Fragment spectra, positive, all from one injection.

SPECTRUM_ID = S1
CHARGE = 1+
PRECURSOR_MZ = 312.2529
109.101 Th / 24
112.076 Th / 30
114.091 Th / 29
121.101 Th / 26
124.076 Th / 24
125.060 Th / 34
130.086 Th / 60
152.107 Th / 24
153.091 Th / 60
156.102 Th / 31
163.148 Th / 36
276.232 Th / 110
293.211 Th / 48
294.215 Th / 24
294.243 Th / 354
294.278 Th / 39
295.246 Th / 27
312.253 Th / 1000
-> The ion is C18H34NO3+. Retention 310 s.
Peak assignments: 109.101 C8H13+; 112.076 C6H10NO+; 114.091 C6H12NO+; 121.101 C9H13+; 124.076 C7H10NO+; 125.060 C7H9O2+; 130.086 C6H12NO2+; 152.107 C9H14NO+; 153.091 C9H13O2+; 156.102 C8H14NO2+; 163.148 C12H19+; 276.232 C18H30NO+; 294.243 C18H32NO2+; 312.253 C18H34NO3+ precursor

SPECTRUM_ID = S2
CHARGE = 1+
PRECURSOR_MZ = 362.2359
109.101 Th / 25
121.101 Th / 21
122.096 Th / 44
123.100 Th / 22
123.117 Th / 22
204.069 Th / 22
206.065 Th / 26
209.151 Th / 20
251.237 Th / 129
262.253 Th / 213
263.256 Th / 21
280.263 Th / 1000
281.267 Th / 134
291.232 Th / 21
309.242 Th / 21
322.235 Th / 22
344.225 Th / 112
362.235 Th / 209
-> Best ion formula, uncertain: C18H36NO4S+. Retention 311 s.
Peak assignments: 122.096 C8H12N+; 251.237 C17H31O+; 262.253 C18H32N+; 280.263 C18H34NO+; 344.225 C18H34NO3S+; 362.235 C18H36NO4S+ precursor

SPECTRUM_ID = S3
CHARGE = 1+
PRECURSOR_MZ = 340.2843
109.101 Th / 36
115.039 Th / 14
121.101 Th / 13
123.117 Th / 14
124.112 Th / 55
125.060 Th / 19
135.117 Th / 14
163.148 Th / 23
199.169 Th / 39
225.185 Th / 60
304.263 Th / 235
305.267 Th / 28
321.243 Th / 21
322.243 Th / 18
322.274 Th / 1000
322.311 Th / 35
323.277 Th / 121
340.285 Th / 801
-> The ion is C20H38NO3+. Retention 312 s.
Peak assignments: 124.112 C8H14N+; 225.185 C14H25O2+; 304.263 C20H34NO+; 322.274 C20H36NO2+; 340.285 C20H38NO3+ precursor

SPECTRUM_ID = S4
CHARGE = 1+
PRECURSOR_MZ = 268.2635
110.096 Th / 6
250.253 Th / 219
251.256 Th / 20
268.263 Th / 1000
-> The ion is C17H34NO+. Retention 314 s.
Possible structures for C17H33NO [M+H]+ (probability): 3-hydroxyheptadecanenitrile, CCCCCCCCCCCCCCC(O)CC#N, p=5%; CCCC1CCC2CCC(CCCCCC(C)O)N12, p=5%; something else, p=90%
Peak assignments: 250.253 C17H32N+; 268.263 C17H34NO+ precursor

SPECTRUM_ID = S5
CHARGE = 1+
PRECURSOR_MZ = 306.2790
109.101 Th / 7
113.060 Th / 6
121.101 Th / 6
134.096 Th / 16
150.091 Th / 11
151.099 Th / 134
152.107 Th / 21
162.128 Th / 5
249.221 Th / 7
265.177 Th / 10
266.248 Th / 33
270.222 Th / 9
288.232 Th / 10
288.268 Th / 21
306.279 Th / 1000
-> The ion is C20H36NO+. Retention 315 s.
Peak assignments: 109.101 C8H13+; 121.101 C9H13+; 134.096 C9H12N+; 150.091 C9H12NO+; 151.099 C9H13NO+•; 152.107 C9H14NO+; 249.221 C17H29O+; 266.248 C17H32NO+; 288.268 C20H34N+; 306.279 C20H36NO+ precursor

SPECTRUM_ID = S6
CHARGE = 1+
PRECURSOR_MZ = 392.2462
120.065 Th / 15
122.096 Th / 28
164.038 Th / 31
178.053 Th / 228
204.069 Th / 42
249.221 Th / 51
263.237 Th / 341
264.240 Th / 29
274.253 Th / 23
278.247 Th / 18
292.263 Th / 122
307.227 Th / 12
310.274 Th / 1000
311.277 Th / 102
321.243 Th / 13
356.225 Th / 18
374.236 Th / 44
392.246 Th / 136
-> Formula C19H37NO5S ([M+H]+), rings plus double bonds: 2. No structure assigned. Retention 317 s.
Peak assignments: 178.053 C6H12NO3S+; 204.069 C8H14NO3S+; 249.221 C17H29O+; 263.237 C18H31O+; 292.263 C19H34NO+; 310.274 C19H36NO2+; 374.236 C19H36NO4S+; 392.246 C19H38NO5S+ precursor

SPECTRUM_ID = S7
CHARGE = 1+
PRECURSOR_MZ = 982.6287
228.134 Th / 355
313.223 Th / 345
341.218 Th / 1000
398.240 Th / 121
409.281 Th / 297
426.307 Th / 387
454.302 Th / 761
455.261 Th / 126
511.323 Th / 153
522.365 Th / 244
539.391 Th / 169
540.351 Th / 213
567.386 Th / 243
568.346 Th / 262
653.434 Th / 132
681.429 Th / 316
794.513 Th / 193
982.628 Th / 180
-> No annotation. Retention 319 s.

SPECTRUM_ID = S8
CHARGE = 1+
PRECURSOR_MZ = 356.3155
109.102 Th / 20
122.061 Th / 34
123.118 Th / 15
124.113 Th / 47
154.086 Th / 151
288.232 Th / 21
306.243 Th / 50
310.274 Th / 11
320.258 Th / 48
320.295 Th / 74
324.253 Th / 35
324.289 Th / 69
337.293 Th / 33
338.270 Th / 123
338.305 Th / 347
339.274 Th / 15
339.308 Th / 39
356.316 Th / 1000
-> Likely formula C21H41NO3 ([M+H]+, ion C21H42NO3+). Retention 321 s.
Peak assignments: 109.102 C8H13+; 122.061 C7H8NO+; 123.118 C9H15+; 124.113 C8H14N+; 154.086 C8H12NO2+; 320.295 C21H38NO+; 324.289 C20H38NO2+; 338.305 C21H40NO2+; 356.316 C21H42NO3+ precursor

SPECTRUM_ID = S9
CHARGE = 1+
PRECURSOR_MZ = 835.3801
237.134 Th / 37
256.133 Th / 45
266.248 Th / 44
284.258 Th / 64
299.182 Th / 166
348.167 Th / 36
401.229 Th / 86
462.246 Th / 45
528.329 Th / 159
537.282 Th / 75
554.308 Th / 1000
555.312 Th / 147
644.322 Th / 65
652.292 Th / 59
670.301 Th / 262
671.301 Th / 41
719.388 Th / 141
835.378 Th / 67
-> No confident match or formula. Retention 321 s.

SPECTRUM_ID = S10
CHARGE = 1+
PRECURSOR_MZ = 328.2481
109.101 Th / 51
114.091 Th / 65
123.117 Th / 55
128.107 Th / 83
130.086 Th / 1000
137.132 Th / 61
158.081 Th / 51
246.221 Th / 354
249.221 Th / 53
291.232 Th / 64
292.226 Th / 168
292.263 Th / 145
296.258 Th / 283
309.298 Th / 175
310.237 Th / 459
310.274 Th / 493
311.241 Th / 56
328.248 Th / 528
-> The ion is C18H34NO4+. Retention 322 s.
Peak assignments: 109.101 C8H13+; 114.091 C6H12NO+; 123.117 C9H15+; 128.107 C7H14NO+; 130.086 C6H12NO2+; 137.132 C10H17+; 158.081 C7H12NO3+; 246.221 C17H28N+; 249.221 C17H29O+; 292.226 C18H30NO2+; 310.237 C18H32NO3+; 328.248 C18H34NO4+ precursor

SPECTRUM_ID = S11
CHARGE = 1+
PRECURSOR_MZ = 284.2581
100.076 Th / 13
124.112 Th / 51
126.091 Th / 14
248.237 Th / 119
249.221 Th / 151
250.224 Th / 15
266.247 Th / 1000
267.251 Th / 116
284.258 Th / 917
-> The ion is C17H34NO2+. Retention 328 s.
Peak assignments: 124.112 C8H14N+; 248.237 C17H30N+; 249.221 C17H29O+; 266.247 C17H32NO+; 284.258 C17H34NO2+ precursor

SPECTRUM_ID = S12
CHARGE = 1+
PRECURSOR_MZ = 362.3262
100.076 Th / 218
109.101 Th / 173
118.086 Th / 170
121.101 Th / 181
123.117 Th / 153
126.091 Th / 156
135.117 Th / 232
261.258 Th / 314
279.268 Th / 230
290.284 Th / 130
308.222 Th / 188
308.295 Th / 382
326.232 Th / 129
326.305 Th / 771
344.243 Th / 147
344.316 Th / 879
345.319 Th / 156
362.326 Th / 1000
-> Likely formula C20H43NO4 ([M+H]+, ion C20H44NO4+). Retention 331 s.
Peak assignments: 100.076 C5H10NO+; 109.101 C8H13+; 118.086 C5H12NO2+; 121.101 C9H13+; 123.117 C9H15+; 126.091 C7H12NO+; 135.117 C10H15+; 261.258 C19H33+; 279.268 C19H35O+; 290.284 C20H36N+; 308.295 C20H38NO+; 326.305 C20H40NO2+; 344.316 C20H42NO3+; 362.326 C20H44NO4+ precursor

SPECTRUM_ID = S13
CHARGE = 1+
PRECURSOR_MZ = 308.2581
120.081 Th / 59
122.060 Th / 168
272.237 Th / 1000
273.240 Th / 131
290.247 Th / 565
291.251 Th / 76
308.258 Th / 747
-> The ion is C19H34NO2+. Retention 332 s.
Peak assignments: 120.081 C8H10N+; 122.060 C7H8NO+; 272.237 C19H30N+; 290.247 C19H32NO+; 308.258 C19H34NO2+ precursor

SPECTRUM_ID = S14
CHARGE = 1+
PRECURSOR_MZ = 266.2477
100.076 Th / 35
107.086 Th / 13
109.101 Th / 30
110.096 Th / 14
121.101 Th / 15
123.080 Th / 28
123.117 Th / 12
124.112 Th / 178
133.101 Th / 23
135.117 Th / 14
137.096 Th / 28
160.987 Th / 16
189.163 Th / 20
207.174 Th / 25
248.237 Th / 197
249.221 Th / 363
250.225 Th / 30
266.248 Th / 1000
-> The ion is C17H32NO+. Retention 333 s.
Peak assignments: 100.076 C5H10NO+; 109.101 C8H13+; 121.101 C9H13+; 123.080 C8H11O+; 124.112 C8H14N+; 133.101 C10H13+; 137.096 C9H13O+; 189.163 C14H21+; 207.174 C14H23O+; 248.237 C17H30N+; 249.221 C17H29O+; 266.248 C17H32NO+ precursor

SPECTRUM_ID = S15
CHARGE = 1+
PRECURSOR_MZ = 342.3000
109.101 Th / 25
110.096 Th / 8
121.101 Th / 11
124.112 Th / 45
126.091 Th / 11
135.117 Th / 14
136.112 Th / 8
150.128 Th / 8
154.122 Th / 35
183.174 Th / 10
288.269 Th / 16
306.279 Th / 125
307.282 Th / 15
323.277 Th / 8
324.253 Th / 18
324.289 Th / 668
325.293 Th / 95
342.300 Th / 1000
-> Likely formula C20H39NO3 ([M+H]+, ion C20H40NO3+). Retention 334 s.
Peak assignments: 124.112 C8H14N+; 154.122 C9H16NO+; 306.279 C20H36NO+; 324.289 C20H38NO2+; 342.300 C20H40NO3+ precursor

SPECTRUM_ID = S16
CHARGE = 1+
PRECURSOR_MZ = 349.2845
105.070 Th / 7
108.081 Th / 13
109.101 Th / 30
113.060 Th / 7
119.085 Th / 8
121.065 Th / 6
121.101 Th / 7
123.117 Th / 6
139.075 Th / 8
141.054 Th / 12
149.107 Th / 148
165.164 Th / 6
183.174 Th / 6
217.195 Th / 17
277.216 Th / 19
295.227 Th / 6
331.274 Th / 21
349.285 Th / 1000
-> Best ion formula, uncertain: C21H37N2O2+. Retention 337 s.
Peak assignments: 105.070 C8H9+; 108.081 C7H10N+; 109.101 C8H13+; 113.060 C6H9O2+; 119.085 C9H11+; 121.101 C9H13+; 123.117 C9H15+; 139.075 C8H11O2+; 149.107 C9H13N2+; 217.195 C16H25+; 277.216 C18H29O2+; 331.274 C21H35N2O+; 349.285 C21H37N2O2+ precursor

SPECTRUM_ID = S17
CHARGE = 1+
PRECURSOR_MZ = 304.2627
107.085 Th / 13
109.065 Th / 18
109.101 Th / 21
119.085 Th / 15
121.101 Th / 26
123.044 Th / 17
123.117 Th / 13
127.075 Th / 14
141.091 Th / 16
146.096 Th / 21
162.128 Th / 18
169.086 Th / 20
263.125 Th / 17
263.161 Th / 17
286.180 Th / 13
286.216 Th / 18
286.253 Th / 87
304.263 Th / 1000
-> The ion is C20H34NO+. Retention 341 s.
Peak assignments: 107.085 C8H11+; 109.065 C7H9O+; 109.101 C8H13+; 119.085 C9H11+; 121.101 C9H13+; 123.117 C9H15+; 146.096 C10H12N+; 162.128 C11H16N+; 286.253 C20H32N+; 304.263 C20H34NO+ precursor

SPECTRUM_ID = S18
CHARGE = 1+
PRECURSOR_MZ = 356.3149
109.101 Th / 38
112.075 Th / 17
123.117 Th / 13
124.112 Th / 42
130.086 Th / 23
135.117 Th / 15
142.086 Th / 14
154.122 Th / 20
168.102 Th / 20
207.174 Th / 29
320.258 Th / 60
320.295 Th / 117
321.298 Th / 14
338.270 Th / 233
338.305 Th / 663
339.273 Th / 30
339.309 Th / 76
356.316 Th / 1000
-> Likely formula C21H41NO3 ([M+H]+, ion C21H42NO3+). Retention 343 s.
Peak assignments: 109.101 C8H13+; 124.112 C8H14N+; 320.295 C21H38NO+; 338.305 C21H40NO2+; 356.316 C21H42NO3+ precursor

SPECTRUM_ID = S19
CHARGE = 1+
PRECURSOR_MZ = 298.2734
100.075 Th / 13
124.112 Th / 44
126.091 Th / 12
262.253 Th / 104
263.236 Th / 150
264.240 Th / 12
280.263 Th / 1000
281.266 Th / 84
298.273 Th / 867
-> The ion is C18H36NO2+. Retention 344 s.
Peak assignments: 124.112 C8H14N+; 262.253 C18H32N+; 263.236 C18H31O+; 280.263 C18H34NO+; 298.273 C18H36NO2+ precursor

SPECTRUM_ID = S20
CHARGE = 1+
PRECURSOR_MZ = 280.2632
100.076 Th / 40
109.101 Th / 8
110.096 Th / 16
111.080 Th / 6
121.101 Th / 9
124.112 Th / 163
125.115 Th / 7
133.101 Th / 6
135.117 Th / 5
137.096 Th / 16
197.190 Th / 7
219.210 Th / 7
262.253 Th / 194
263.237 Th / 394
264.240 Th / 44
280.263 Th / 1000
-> The ion is C18H34NO+. Possibly an in-source product of S19. Retention 346 s.
Peak assignments: 100.076 C5H10NO+; 110.096 C7H12N+; 124.112 C8H14N+; 137.096 C9H13O+; 262.253 C18H32N+; 263.237 C18H31O+; 280.263 C18H34NO+ precursor

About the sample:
Organism: Streptomyces sp.
Acquired on: Q Exactive
Sample: material: culture extract; time: 14 days; medium: ISP-2 agar; method: C18 reversed phase, positive mode DDA, Q Exactive; extract: methanol
Title: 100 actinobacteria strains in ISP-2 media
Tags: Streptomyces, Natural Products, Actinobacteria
